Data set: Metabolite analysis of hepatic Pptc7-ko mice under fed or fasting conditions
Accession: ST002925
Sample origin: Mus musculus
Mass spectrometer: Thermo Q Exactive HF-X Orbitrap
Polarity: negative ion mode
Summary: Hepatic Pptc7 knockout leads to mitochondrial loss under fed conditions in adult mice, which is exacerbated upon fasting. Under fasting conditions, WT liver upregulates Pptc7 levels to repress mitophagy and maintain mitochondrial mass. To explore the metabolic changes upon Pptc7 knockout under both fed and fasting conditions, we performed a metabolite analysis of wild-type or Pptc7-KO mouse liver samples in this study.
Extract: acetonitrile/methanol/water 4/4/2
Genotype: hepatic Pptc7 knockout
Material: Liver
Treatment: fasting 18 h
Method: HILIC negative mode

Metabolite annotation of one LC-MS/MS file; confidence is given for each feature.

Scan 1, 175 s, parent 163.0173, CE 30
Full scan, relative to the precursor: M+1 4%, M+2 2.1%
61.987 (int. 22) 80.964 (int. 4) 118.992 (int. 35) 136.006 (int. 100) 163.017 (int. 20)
Ion formula C4H7N2O3S-; adduct and structure open.
Assigned peaks: 118.992: C2H3N2O2S- loss of C2H4O; 136.006: C3H6NO3S- loss of HCN; 163.017: C4H7N2O3S- (precursor)

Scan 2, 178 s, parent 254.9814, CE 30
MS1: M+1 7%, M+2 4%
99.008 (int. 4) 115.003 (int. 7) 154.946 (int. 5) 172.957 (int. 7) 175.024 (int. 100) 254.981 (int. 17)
Ion C6H7O9S-, likely [M-H]- of C6H8O9S; structure open.
Assigned peaks: 115.003: C4H3O4- loss of C2H4O5S; 175.024: C6H7O6- loss of SO3; 254.981: C6H7O9S- (precursor)
Ranked candidates for C6H8O9S [M-H]-: ascorbic acid 2-sulfate, O=C1OC(C(O)CO)C(O)=C1OS(=O)(=O)O (26%); Ascorbic acid 3-sulfate, O=C1OC(C(O)CO)C(OS(=O)(=O)O)=C1O (8%); something else (66%)

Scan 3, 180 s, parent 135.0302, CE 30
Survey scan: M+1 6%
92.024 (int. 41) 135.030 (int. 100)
Ion formula C5H3N4O-; adduct and structure open.
Assigned peaks: 92.024: C4H2N3- loss of HNCO; 135.030: C5H3N4O- (precursor)

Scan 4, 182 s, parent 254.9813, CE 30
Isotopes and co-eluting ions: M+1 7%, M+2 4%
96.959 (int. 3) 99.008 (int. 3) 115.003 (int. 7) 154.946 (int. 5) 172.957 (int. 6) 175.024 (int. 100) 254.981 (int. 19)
Ion C6H7O9S-, likely [M-H]- of C6H8O9S; structure open.
Assigned peaks: 115.003: C4H3O4- loss of C2H4O5S; 175.024: C6H7O6- loss of SO3; 254.981: C6H7O9S- (precursor)
Ranked candidates for C6H8O9S [M-H]-: ascorbic acid 2-sulfate, O=C1OC(C(O)CO)C(O)=C1OS(=O)(=O)O (26%); Ascorbic acid 3-sulfate, O=C1OC(C(O)CO)C(OS(=O)(=O)O)=C1O (8%); something else (66%)

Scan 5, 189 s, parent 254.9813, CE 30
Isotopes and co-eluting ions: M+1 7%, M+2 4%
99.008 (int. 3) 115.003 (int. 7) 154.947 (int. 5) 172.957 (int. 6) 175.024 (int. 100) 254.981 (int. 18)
Ion C6H7O9S-, likely [M-H]- of C6H8O9S; structure open.
Assigned peaks: 115.003: C4H3O4- loss of C2H4O5S; 175.024: C6H7O6- loss of SO3; 254.981: C6H7O9S- (precursor)
Ranked candidates for C6H8O9S [M-H]-: ascorbic acid 2-sulfate, O=C1OC(C(O)CO)C(O)=C1OS(=O)(=O)O (26%); Ascorbic acid 3-sulfate, O=C1OC(C(O)CO)C(OS(=O)(=O)O)=C1O (8%); something else (66%)

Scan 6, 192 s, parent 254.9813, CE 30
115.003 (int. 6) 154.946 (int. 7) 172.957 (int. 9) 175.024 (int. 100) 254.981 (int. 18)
Ion C6H7O9S-, likely [M-H]- of C6H8O9S; structure open.
Assigned peaks: 115.003: C4H3O4- loss of C2H4O5S; 175.024: C6H7O6- loss of SO3; 254.981: C6H7O9S- (precursor)
Ranked candidates for C6H8O9S [M-H]-: ascorbic acid 2-sulfate, O=C1OC(C(O)CO)C(O)=C1OS(=O)(=O)O (26%); Ascorbic acid 3-sulfate, O=C1OC(C(O)CO)C(OS(=O)(=O)O)=C1O (8%); something else (66%)

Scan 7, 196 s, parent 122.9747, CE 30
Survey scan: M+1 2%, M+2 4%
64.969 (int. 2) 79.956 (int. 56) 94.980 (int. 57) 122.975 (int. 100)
Ion C2H3O4S-, likely [M-H]- of C2H4O4S; structure open.
Assigned peaks: 64.969: HO2S- loss of C2H2O2; 94.980: CH3O3S- loss of CO; 122.975: C2H3O4S- (precursor)
Ranked candidates for C2H4O4S [M-H]-: Sulfoacetaldehyde, O=CCS(=O)(=O)O (39%); oxirane-2-sulfonic acid, O=S(=O)(O)C1CO1 (4%); something else (57%)

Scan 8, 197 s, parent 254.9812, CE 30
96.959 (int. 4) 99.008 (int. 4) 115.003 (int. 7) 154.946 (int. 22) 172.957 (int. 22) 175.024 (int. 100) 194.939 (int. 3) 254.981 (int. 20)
Ion C6H7O9S-, likely [M-H]- of C6H8O9S; structure open.
Assigned peaks: 115.003: C4H3O4- loss of C2H4O5S; 175.024: C6H7O6- loss of SO3; 254.981: C6H7O9S- (precursor)
Ranked candidates for C6H8O9S [M-H]-: ascorbic acid 2-sulfate, O=C1OC(C(O)CO)C(O)=C1OS(=O)(=O)O (26%); Ascorbic acid 3-sulfate, O=C1OC(C(O)CO)C(OS(=O)(=O)O)=C1O (8%); something else (66%)

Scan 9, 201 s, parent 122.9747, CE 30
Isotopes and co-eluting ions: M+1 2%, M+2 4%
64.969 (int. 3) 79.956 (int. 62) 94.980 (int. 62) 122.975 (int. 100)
Ion C2H3O4S-, likely [M-H]- of C2H4O4S; structure open.
Assigned peaks: 64.969: HO2S- loss of C2H2O2; 94.980: CH3O3S- loss of CO; 122.975: C2H3O4S- (precursor)
Ranked candidates for C2H4O4S [M-H]-: Sulfoacetaldehyde, O=CCS(=O)(=O)O (39%); oxirane-2-sulfonic acid, O=S(=O)(O)C1CO1 (4%); something else (57%)

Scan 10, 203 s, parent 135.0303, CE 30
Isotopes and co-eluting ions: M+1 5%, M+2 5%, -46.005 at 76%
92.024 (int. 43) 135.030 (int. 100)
Ion formula C5H3N4O-; adduct and structure open.
Assigned peaks: 92.024: C4H2N3- loss of HNCO; 135.030: C5H3N4O- (precursor)

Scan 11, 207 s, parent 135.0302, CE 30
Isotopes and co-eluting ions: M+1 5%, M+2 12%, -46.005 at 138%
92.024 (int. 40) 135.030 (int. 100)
Ion formula C5H3N4O-; adduct and structure open.
Assigned peaks: 92.024: C4H2N3- loss of HNCO; 135.030: C5H3N4O- (precursor)

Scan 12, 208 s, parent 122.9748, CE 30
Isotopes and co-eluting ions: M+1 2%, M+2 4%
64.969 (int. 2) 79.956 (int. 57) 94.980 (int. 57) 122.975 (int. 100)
Ion C2H3O4S-, likely [M-H]- of C2H4O4S; structure open.
Assigned peaks: 94.980: CH3O3S- loss of CO; 122.975: C2H3O4S- (precursor)
Ranked candidates for C2H4O4S [M-H]-: Sulfoacetaldehyde, O=CCS(=O)(=O)O (39%); oxirane-2-sulfonic acid, O=S(=O)(O)C1CO1 (4%); something else (57%)

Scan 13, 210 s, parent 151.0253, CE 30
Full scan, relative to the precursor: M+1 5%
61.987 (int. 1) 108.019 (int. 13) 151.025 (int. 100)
Ion C5H3N4O2-, likely [M-H]- of C5H4N4O2; structure open.
Assigned peaks: 108.019: C4H2N3O- loss of HNCO; 151.025: C5H3N4O2- (precursor)
Ranked candidates for C5H4N4O2 [M-H]-: Oxypurinol, O=c1nc2[nH][nH]cc-2c(=O)[nH]1 (17%); something else (83%)

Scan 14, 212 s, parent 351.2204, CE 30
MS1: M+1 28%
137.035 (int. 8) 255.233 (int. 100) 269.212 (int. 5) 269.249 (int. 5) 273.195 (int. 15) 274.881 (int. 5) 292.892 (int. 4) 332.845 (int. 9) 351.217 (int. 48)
Not annotated.

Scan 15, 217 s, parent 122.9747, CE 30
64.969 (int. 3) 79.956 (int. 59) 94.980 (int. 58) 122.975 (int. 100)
No annotation.

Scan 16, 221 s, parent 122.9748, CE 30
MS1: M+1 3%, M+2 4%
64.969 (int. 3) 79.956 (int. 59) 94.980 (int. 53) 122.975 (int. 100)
Ion C2H3O4S-, likely [M-H]- of C2H4O4S; structure open.
Assigned peaks: 64.969: HO2S- loss of C2H2O2; 94.980: CH3O3S- loss of CO; 122.975: C2H3O4S- (precursor)
Ranked candidates for C2H4O4S [M-H]-: Sulfoacetaldehyde, O=CCS(=O)(=O)O (39%); oxirane-2-sulfonic acid, O=S(=O)(O)C1CO1 (4%); something else (57%)

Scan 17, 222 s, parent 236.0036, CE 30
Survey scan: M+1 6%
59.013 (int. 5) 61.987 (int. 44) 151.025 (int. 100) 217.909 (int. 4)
No annotation.

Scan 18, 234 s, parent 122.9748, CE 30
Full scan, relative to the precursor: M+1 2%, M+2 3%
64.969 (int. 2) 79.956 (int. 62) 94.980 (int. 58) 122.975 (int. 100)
Ion C2H3O4S-, likely [M-H]- of C2H4O4S; structure open. Class: Organic sulfonic acids and derivatives.
Assigned peaks: 94.980: CH3O3S- loss of CO; 122.975: C2H3O4S- (precursor)
Ranked candidates for C2H4O4S [M-H]-: Sulfoacetaldehyde, O=CCS(=O)(=O)O (39%); oxirane-2-sulfonic acid, O=S(=O)(O)C1CO1 (4%); something else (57%)

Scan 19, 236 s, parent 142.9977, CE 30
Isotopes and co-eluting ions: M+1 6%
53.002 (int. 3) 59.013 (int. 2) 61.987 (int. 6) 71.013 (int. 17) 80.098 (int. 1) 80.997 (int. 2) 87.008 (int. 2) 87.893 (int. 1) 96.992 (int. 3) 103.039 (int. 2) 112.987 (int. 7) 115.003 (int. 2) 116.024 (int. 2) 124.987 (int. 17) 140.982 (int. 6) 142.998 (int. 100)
Ion formula C5H3O5-; adduct and structure open.
Assigned peaks: 53.002: C3HO- loss of C2H2O4; 59.013: C2H3O2- loss of C3O3; 71.013: C3H3O2- loss of C2O3; 80.997: C4HO2- loss of CH2O3; 87.008: C3H3O3- loss of C2O2; 96.992: C4HO3- loss of CH2O2; 112.987: C4HO4- loss of CH2O; 115.003: C4H3O4- loss of CO; 142.998: C5H3O5- (precursor)

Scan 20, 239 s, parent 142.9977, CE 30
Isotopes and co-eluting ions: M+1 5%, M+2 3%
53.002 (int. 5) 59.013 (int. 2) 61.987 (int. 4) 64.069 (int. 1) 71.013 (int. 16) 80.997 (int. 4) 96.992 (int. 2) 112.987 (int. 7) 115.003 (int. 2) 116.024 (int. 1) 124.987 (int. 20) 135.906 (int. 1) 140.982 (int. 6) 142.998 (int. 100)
Ion formula C5H3O5-; adduct and structure open.
Assigned peaks: 53.002: C3HO- loss of C2H2O4; 59.013: C2H3O2- loss of C3O3; 71.013: C3H3O2- loss of C2O3; 80.997: C4HO2- loss of CH2O3; 96.992: C4HO3- loss of CH2O2; 112.987: C4HO4- loss of CH2O; 115.003: C4H3O4- loss of CO; 142.998: C5H3O5- (precursor)

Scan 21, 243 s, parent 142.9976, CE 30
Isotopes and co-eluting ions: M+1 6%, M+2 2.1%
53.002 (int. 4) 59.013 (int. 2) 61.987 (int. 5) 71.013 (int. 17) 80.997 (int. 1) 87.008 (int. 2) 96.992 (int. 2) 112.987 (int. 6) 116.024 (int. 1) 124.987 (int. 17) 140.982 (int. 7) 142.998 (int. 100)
Ion formula C5H3O5-; adduct and structure open.
Assigned peaks: 53.002: C3HO- loss of C2H2O4; 59.013: C2H3O2- loss of C3O3; 71.013: C3H3O2- loss of C2O3; 80.997: C4HO2- loss of CH2O3; 87.008: C3H3O3- loss of C2O2; 96.992: C4HO3- loss of CH2O2; 112.987: C4HO4- loss of CH2O; 142.998: C5H3O5- (precursor)

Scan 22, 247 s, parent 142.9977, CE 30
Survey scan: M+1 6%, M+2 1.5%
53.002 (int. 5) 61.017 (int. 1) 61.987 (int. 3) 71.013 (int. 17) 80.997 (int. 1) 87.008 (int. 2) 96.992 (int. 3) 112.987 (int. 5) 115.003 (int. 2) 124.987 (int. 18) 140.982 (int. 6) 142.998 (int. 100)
Ion formula C5H3O5-; adduct and structure open.
Assigned peaks: 53.002: C3HO- loss of C2H2O4; 71.013: C3H3O2- loss of C2O3; 80.997: C4HO2- loss of CH2O3; 87.008: C3H3O3- loss of C2O2; 96.992: C4HO3- loss of CH2O2; 112.987: C4HO4- loss of CH2O; 115.003: C4H3O4- loss of CO; 142.998: C5H3O5- (precursor)

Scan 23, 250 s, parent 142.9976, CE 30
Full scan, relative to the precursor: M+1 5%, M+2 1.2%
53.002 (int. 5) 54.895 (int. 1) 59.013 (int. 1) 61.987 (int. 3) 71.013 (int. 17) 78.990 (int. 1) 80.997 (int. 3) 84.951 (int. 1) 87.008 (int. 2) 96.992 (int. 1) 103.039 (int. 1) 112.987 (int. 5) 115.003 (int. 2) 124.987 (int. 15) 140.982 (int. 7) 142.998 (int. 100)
Ion formula C5H3O5-; adduct and structure open.
Assigned peaks: 53.002: C3HO- loss of C2H2O4; 59.013: C2H3O2- loss of C3O3; 71.013: C3H3O2- loss of C2O3; 80.997: C4HO2- loss of CH2O3; 87.008: C3H3O3- loss of C2O2; 96.992: C4HO3- loss of CH2O2; 112.987: C4HO4- loss of CH2O; 115.003: C4H3O4- loss of CO; 142.998: C5H3O5- (precursor)

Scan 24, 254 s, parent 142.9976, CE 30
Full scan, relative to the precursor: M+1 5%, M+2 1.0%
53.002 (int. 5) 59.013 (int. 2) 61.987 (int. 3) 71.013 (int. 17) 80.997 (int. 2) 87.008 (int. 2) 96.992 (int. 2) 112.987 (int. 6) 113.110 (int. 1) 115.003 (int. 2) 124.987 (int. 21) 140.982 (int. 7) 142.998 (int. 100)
Ion formula C5H3O5-; adduct and structure open.
Assigned peaks: 53.002: C3HO- loss of C2H2O4; 59.013: C2H3O2- loss of C3O3; 71.013: C3H3O2- loss of C2O3; 80.997: C4HO2- loss of CH2O3; 87.008: C3H3O3- loss of C2O2; 96.992: C4HO3- loss of CH2O2; 112.987: C4HO4- loss of CH2O; 115.003: C4H3O4- loss of CO; 142.998: C5H3O5- (precursor)

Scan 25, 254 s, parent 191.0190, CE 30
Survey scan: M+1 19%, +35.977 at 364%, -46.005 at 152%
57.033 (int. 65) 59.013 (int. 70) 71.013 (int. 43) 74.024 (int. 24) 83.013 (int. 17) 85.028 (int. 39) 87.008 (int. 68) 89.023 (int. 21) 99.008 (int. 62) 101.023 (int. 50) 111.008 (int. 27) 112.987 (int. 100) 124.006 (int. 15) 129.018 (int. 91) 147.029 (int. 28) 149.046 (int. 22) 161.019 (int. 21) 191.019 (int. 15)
Ion formula C6H7O7-; adduct and structure open.
Assigned peaks: 57.033: C3H5O- loss of C3H2O6; 59.013: C2H3O2- loss of C4H4O5; 71.013: C3H3O2- loss of C3H4O5; 83.013: C4H3O2- loss of C2H4O5; 85.028: C4H5O2- loss of C2H2O5; 87.008: C3H3O3- loss of C3H4O4; 89.023: C3H5O3- loss of C3H2O4; 99.008: C4H3O3- loss of C2H4O4; 101.023: C4H5O3- loss of C2H2O4; 111.008: C5H3O3- loss of CH4O4; 112.987: C4HO4- loss of C2H6O3; 129.018: C5H5O4- loss of CH2O3; 147.029: C5H7O5- loss of CO2; 191.019: C6H7O7- (precursor)

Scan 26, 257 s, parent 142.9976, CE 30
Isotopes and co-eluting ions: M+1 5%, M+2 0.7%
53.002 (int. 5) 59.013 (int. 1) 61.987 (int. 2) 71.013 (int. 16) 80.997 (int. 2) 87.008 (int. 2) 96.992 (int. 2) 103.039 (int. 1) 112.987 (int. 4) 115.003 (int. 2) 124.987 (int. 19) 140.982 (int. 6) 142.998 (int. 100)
Ion formula C5H3O5-; adduct and structure open.
Assigned peaks: 53.002: C3HO- loss of C2H2O4; 59.013: C2H3O2- loss of C3O3; 71.013: C3H3O2- loss of C2O3; 80.997: C4HO2- loss of CH2O3; 87.008: C3H3O3- loss of C2O2; 96.992: C4HO3- loss of CH2O2; 112.987: C4HO4- loss of CH2O; 115.003: C4H3O4- loss of CO; 142.998: C5H3O5- (precursor)

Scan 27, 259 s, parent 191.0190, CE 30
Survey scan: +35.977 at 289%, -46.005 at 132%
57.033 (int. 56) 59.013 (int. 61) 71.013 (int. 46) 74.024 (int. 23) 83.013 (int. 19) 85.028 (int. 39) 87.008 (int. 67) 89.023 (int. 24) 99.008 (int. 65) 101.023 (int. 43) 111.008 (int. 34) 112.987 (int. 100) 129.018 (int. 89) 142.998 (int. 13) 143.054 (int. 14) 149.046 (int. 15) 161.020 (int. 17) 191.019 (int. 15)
Ion formula C6H7O7-; adduct and structure open.
Assigned peaks: 57.033: C3H5O- loss of C3H2O6; 59.013: C2H3O2- loss of C4H4O5; 71.013: C3H3O2- loss of C3H4O5; 83.013: C4H3O2- loss of C2H4O5; 85.028: C4H5O2- loss of C2H2O5; 87.008: C3H3O3- loss of C3H4O4; 89.023: C3H5O3- loss of C3H2O4; 99.008: C4H3O3- loss of C2H4O4; 101.023: C4H5O3- loss of C2H2O4; 111.008: C5H3O3- loss of CH4O4; 112.987: C4HO4- loss of C2H6O3; 129.018: C5H5O4- loss of CH2O3; 142.998: C5H3O5- loss of CH4O2; 191.019: C6H7O7- (precursor)

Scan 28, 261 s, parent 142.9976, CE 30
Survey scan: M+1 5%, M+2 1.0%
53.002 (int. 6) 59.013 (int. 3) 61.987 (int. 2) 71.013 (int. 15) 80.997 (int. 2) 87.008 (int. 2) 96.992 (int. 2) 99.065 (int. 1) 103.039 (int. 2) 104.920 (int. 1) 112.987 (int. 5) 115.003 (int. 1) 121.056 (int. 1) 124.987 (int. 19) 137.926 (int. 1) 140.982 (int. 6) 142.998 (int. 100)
Ion formula C5H3O5-; adduct and structure open.
Assigned peaks: 53.002: C3HO- loss of C2H2O4; 59.013: C2H3O2- loss of C3O3; 71.013: C3H3O2- loss of C2O3; 80.997: C4HO2- loss of CH2O3; 87.008: C3H3O3- loss of C2O2; 96.992: C4HO3- loss of CH2O2; 112.987: C4HO4- loss of CH2O; 115.003: C4H3O4- loss of CO; 142.998: C5H3O5- (precursor)

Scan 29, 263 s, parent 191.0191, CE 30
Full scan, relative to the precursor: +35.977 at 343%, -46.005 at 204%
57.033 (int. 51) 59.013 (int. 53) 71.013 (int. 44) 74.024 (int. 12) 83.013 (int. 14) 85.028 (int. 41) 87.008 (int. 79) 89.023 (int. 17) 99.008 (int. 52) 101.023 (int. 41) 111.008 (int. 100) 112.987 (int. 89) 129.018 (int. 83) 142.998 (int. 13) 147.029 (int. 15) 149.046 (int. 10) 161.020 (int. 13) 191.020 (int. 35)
Ion formula probably C6H7O7-.
Assigned peaks: 57.033: C3H5O- loss of C3H2O6; 59.013: C2H3O2- loss of C4H4O5; 71.013: C3H3O2- loss of C3H4O5; 83.013: C4H3O2- loss of C2H4O5; 85.028: C4H5O2- loss of C2H2O5; 87.008: C3H3O3- loss of C3H4O4; 89.023: C3H5O3- loss of C3H2O4; 99.008: C4H3O3- loss of C2H4O4; 101.023: C4H5O3- loss of C2H2O4; 111.008: C5H3O3- loss of CH4O4; 112.987: C4HO4- loss of C2H6O3; 129.018: C5H5O4- loss of CH2O3; 142.998: C5H3O5- loss of CH4O2; 147.029: C5H7O5- loss of CO2; 191.020: C6H7O7- (precursor)
